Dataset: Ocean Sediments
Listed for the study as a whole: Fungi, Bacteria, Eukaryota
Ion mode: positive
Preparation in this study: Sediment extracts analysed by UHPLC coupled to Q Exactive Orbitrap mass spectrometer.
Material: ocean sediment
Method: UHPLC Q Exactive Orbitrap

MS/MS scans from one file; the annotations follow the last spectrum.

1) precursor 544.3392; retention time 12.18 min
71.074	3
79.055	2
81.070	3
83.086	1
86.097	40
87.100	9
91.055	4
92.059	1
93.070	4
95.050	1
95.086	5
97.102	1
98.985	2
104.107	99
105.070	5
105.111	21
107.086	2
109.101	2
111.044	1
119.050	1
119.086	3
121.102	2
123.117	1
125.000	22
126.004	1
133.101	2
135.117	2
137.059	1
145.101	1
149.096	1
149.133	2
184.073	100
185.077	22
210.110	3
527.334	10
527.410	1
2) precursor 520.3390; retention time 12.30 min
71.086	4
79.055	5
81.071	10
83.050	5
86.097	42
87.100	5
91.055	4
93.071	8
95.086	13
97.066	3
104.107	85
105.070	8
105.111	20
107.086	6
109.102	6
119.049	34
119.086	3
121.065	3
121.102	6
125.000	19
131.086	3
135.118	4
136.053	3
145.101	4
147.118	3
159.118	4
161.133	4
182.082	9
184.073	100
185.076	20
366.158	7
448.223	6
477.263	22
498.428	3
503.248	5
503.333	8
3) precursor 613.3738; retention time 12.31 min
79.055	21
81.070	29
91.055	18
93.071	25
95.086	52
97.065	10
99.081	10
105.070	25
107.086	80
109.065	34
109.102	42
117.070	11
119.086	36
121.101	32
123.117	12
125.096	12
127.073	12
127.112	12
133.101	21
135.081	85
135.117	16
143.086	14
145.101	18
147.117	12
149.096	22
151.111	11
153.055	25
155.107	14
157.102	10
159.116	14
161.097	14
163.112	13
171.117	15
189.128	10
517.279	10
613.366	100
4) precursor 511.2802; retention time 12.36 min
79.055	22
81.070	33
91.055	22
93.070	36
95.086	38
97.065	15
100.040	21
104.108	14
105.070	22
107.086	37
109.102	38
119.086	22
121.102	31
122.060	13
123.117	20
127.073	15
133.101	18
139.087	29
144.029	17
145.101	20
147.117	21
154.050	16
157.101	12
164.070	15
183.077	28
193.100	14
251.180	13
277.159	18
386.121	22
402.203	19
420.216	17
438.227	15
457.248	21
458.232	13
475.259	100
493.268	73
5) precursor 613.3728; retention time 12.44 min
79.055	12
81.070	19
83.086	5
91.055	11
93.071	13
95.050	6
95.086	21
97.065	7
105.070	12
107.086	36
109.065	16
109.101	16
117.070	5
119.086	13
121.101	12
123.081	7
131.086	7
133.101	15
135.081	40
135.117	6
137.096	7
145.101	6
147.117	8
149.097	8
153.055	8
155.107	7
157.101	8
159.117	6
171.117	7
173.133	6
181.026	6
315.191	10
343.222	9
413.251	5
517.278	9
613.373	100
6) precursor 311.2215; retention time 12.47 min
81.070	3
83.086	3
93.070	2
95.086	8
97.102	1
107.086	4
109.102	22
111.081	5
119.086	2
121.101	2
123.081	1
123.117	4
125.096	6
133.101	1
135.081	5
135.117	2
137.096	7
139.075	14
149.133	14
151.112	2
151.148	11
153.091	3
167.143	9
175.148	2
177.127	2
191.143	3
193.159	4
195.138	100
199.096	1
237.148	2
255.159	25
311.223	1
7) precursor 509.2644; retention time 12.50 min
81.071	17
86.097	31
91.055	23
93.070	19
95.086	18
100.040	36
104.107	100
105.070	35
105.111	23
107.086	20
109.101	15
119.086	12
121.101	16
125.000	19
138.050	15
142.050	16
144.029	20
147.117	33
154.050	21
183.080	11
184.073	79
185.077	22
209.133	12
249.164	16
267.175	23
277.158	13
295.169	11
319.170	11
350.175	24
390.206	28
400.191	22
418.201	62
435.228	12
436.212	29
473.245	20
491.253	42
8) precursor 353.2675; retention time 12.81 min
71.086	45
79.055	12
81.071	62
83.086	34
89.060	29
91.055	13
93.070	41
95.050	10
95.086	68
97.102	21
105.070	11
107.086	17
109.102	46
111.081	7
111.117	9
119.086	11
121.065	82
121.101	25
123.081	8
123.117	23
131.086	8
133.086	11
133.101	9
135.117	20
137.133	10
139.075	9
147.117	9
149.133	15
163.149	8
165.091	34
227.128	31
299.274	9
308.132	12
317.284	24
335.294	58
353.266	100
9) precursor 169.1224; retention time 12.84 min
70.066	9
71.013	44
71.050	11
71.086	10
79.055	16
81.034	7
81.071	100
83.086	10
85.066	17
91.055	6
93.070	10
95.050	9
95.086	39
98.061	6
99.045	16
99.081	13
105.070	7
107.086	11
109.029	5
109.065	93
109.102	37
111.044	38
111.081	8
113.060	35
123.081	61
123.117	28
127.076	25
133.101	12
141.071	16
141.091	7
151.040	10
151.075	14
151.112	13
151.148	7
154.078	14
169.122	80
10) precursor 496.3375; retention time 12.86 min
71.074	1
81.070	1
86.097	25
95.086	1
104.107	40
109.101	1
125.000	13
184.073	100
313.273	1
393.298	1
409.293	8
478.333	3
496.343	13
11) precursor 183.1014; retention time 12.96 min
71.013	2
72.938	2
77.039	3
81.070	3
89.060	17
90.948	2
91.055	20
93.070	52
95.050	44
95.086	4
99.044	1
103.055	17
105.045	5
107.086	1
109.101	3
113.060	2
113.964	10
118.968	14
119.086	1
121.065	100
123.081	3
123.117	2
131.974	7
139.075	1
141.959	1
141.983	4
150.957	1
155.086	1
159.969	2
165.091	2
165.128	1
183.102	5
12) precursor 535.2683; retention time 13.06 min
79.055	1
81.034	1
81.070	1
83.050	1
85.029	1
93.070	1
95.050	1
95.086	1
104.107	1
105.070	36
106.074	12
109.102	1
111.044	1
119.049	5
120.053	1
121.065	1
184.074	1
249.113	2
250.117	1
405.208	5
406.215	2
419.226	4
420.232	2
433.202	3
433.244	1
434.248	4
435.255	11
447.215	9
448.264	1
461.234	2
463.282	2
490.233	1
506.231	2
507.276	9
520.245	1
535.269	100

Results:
1 (544.3392): Fragments are those of a lysophosphatidylcholine. Mass fits LPC 20:4, C28H50NO7P, as [M+H]+.
Peaks:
m/z 184.073 C5H15NO4P+
m/z 125.000 C2H6O4P+
m/z 105.070 C8H9+
m/z 104.107 C5H14NO+
m/z 95.086 C7H11+
m/z 86.097 C5H12N+
2 (520.3390): Fragments are those of a lysophosphatidylcholine. Mass fits LPC 18:2, C26H50NO7P, as [M+H]+.
Peaks:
m/z 184.073 C5H15NO4P+
m/z 182.082 C9H12NO3+
m/z 161.133 C12H17+
m/z 159.118 C12H15+
m/z 135.118 C10H15+
m/z 125.000 C2H6O4P+
m/z 121.102 C9H13+
m/z 119.049 C8H7O+
m/z 109.102 C8H13+
m/z 107.086 C8H11+
m/z 105.070 C8H9+
m/z 104.107 C5H14NO+
m/z 95.086 C7H11+
m/z 93.071 C7H9+
m/z 91.055 C7H7+
m/z 86.097 C5H12N+
m/z 83.050 C5H7O+
m/z 81.071 C6H9+
m/z 79.055 C6H7+
3 (613.3738): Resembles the [M+H]+ spectrum of carbenoxolone (CC1(C(=O)O)CCC2(C)CCC3(C)C(=CC(=O)C4C5(C)CCC(OC(=O)CCC(=O)O)C(C)(C)C5CCC43C)C2C1, m/z 571.3629); the precursor differs by +C2H2O. That gives C36H52O8 ([M+H]+). Treat the relationship as a lead only.
Peaks:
m/z 189.128 C13H17O+
m/z 171.117 C13H15+
m/z 163.112 C11H15O+
m/z 161.097 C11H13O+
m/z 159.116 C12H15+
m/z 157.102 C12H13+
m/z 151.111 C10H15O+
m/z 149.096 C10H13O+
m/z 147.117 C11H15+
m/z 145.101 C11H13+
m/z 143.086 C11H11+
m/z 135.117 C10H15+
m/z 135.081 C9H11O+
m/z 133.101 C10H13+
m/z 125.096 C8H13O+
m/z 123.117 C9H15+
m/z 121.101 C9H13+
m/z 119.086 C9H11+
m/z 109.102 C8H13+
m/z 109.065 C7H9O+
m/z 107.086 C8H11+
m/z 105.070 C8H9+
m/z 97.065 C6H9O+
m/z 95.086 C7H11+
m/z 93.071 C7H9+
m/z 91.055 C7H7+
m/z 81.070 C6H9+
m/z 79.055 C6H7+
4 (511.2802): Likely formula C29H38N2O6 ([M+H]+, ion C29H39N2O6+). Estimated probability 0.95.
Peaks:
m/z 475.259 C29H35N2O4+ loss of 2 H2O
m/z 457.248 C26H35NO6+•
m/z 277.159 C20H21O+
m/z 251.180 C19H23+
m/z 183.077 C8H11N2O3+
m/z 164.070 C9H10NO2+
m/z 157.101 C12H13+
m/z 154.050 C7H8NO3+
m/z 147.117 C11H15+
m/z 145.101 C11H13+
m/z 144.029 C5H6NO4+
m/z 139.087 C7H11N2O+
m/z 133.101 C10H13+
m/z 123.117 C9H15+
m/z 122.060 C7H8NO+
m/z 121.102 C9H13+
m/z 119.086 C9H11+
m/z 109.102 C8H13+
m/z 107.086 C8H11+
m/z 105.070 C8H9+
m/z 104.108 C5H14NO+
m/z 100.040 C4H6NO2+
m/z 97.065 C6H9O+
m/z 95.086 C7H11+
m/z 93.070 C7H9+
m/z 91.055 C7H7+
m/z 81.070 C6H9+
m/z 79.055 C6H7+
5 (613.3728): Best ion formula, uncertain: C36H53O8+.
Peaks:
m/z 613.373 precursor
m/z 173.133 C13H17+
m/z 171.117 C13H15+
m/z 159.117 C12H15+
m/z 157.101 C12H13+
m/z 155.107 C9H15O2+
m/z 153.055 C8H9O3+
m/z 149.097 C10H13O+
m/z 147.117 C11H15+
m/z 145.101 C11H13+
m/z 137.096 C9H13O+
m/z 135.117 C10H15+
m/z 135.081 C9H11O+
m/z 133.101 C10H13+
m/z 131.086 C10H11+
m/z 123.081 C8H11O+
m/z 121.101 C9H13+
m/z 119.086 C9H11+
m/z 117.070 C9H9+
m/z 109.101 C8H13+
m/z 109.065 C7H9O+
m/z 107.086 C8H11+
m/z 105.070 C8H9+
m/z 97.065 C6H9O+
m/z 95.086 C7H11+
m/z 95.050 C6H7O+
m/z 93.071 C7H9+
m/z 91.055 C7H7+
m/z 83.086 C6H11+
m/z 81.070 C6H9+
m/z 79.055 C6H7+
6 (311.2215): Composition C18H31O4+; not identified further.
Peaks:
m/z 311.223 precursor
m/z 255.159 C14H23O4+ loss of C4H8
m/z 195.138 C12H19O2+
m/z 167.143 C11H19O+
m/z 151.148 C11H19+
m/z 149.133 C11H17+
m/z 139.075 C8H11O2+
m/z 137.096 C9H13O+
m/z 135.081 C9H11O+
m/z 125.096 C8H13O+
m/z 111.081 C7H11O+
m/z 109.102 C8H13+
m/z 107.086 C8H11+
m/z 95.086 C7H11+
7 (509.2644): The ion is best explained as C29H37N2O6+.
Peaks:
m/z 473.245 C29H33N2O4+ loss of 2 H2O
m/z 436.212 C26H30NO5+ loss of C3H7NO
m/z 435.228 C26H31N2O4+ loss of C3H6O2
m/z 418.201 C26H28NO4+ loss of C3H9NO2
m/z 400.191 C26H26NO3+
m/z 390.206 C25H28NO3+
m/z 350.175 C22H24NO3+
m/z 319.170 C22H23O2+
m/z 267.175 C19H23O+
m/z 249.164 C19H21+
m/z 209.133 C16H17+
m/z 184.073 C9H12O4+•
m/z 183.080 C13H11O+
m/z 154.050 C7H8NO3+
m/z 147.117 C11H15+
m/z 144.029 C5H6NO4+
m/z 142.050 C6H8NO3+
m/z 121.101 C9H13+
m/z 119.086 C9H11+
m/z 109.101 C8H13+
m/z 107.086 C8H11+
m/z 105.070 C8H9+
m/z 104.107 C5H14NO+
m/z 100.040 C4H6NO2+
m/z 95.086 C7H11+
m/z 93.070 C7H9+
m/z 91.055 C7H7+
m/z 86.097 C5H12N+
m/z 81.071 C6H9+
8 (353.2675): Unknown.
9 (169.1224): Likely formula C10H16O2 ([M+H]+, ion C10H17O2+).
Peaks:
m/z 169.122 precursor
m/z 151.112 C10H15O+ loss of H2O
m/z 141.091 C8H13O2+ loss of C2H4
m/z 133.101 C10H13+ loss of 2 H2O
m/z 127.076 C7H11O2+ loss of C3H6
m/z 123.117 C9H15+ loss of CH2O2
m/z 123.081 C8H11O+ loss of C2H6O
m/z 113.060 C6H9O2+ loss of C4H8
m/z 111.081 C7H11O+ loss of C3H6O
m/z 111.044 C6H7O2+ loss of C4H10
m/z 109.102 C8H13+ loss of C2H4O2
m/z 109.065 C7H9O+ loss of C3H8O
m/z 107.086 C8H11+ loss of C2H6O2
m/z 105.070 C8H9+ loss of C2H8O2
m/z 99.081 C6H11O+ loss of C4H6O
m/z 99.045 C5H7O2+ loss of C5H10
m/z 95.086 C7H11+ loss of C3H6O2
m/z 95.050 C6H7O+ loss of C4H10O
m/z 93.070 C7H9+ loss of C3H8O2
m/z 91.055 C7H7+ loss of C3H10O2
m/z 85.066 C5H9O+ loss of C5H8O
m/z 83.086 C6H11+ loss of C4H6O2
m/z 81.071 C6H9+ loss of C4H8O2
m/z 81.034 C5H5O+ loss of C5H12O
m/z 79.055 C6H7+ loss of C4H10O2
m/z 71.086 C5H11+ loss of C5H6O2
m/z 71.050 C4H7O+ loss of C6H10O
m/z 71.013 C3H3O2+ loss of C7H14
10 (496.3375): Composition C24H51NO7P+; not identified further.
Peaks:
m/z 496.343 precursor
m/z 184.073 C5H15NO4P+
m/z 125.000 C2H6O4P+
m/z 104.107 C5H14NO+
m/z 86.097 C5H12N+
11 (183.1014): Composition C10H15O3+; not identified further. Estimated probability 1.00.
Peaks:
m/z 183.102 precursor
m/z 121.065 C8H9O+ loss of C2H6O2
m/z 103.055 C8H7+ loss of C2H8O3
m/z 95.086 C7H11+ loss of C3H4O3
m/z 95.050 C6H7O+ loss of C4H8O2
m/z 93.070 C7H9+ loss of C3H6O3
m/z 91.055 C7H7+ loss of C3H8O3
m/z 89.060 C4H9O2+ loss of C6H6O
12 (535.2683): Unassigned.
